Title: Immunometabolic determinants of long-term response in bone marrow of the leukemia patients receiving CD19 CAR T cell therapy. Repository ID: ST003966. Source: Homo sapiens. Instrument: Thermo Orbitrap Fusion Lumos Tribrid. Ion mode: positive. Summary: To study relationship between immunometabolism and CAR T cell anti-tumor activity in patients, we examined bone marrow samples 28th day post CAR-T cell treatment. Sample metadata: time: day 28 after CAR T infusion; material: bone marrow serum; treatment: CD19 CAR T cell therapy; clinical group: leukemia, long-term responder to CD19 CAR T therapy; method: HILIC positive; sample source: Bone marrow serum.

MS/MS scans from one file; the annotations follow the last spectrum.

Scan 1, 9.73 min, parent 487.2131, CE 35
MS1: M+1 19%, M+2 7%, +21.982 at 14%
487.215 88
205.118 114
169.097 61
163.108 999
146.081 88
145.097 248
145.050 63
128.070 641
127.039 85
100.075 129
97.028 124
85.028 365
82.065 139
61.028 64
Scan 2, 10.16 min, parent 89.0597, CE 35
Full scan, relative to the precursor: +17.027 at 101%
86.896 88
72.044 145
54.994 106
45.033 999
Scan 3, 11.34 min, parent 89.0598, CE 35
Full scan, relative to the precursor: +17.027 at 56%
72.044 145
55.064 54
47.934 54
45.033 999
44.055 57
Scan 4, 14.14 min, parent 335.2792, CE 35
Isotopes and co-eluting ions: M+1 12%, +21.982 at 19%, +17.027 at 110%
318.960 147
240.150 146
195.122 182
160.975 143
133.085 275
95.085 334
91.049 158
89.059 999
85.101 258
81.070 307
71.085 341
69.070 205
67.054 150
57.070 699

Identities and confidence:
1 (487.2131): Tentative: Glucosylgalactosyl hydroxylysine (C18H34N2O13, [M+H]+), NCC(CCC(N)C(=O)O)OC1OC(CO)C(O)C(O)C1OC1OC(CO)C(O)C(O)C1O, or a close isomer. Belongs to Lipids and lipid-like molecules / Fatty Acyls.
Peak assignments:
100.075: C5H10NO+
127.039: C6H7O3+
128.070: C6H10NO2+
145.097: C6H13N2O2+
146.081: C6H12NO3+
163.108: C6H15N2O3+
169.097: C8H13N2O2+
205.118: C8H17N2O4+
487.215: precursor
2 (89.0597): Ion formula C4H9O2+; adduct and structure open. May be an in-source fragment.
Peak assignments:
45.033: C2H5O+
3 (89.0598): Ion formula C4H9O2+; adduct and structure open. May be an in-source fragment.
Peak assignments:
45.033: C2H5O+
4 (335.2792): Likely formula C18H38O5 ([M+H]+, ion C18H39O5+). Class: Organooxygen compounds.
Ranked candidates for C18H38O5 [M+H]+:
2-[2-[2-(2-decoxyethoxy)ethoxy]ethoxy]ethanol, CCCCCCCCCCOCCOCCOCCOCCO 0.23
none of these 0.77
Peak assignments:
57.070: C4H9+
67.054: C5H7+
69.070: C5H9+
71.085: C5H11+
81.070: C6H9+
85.101: C6H13+
95.085: C7H11+
195.122: C8H19O5+
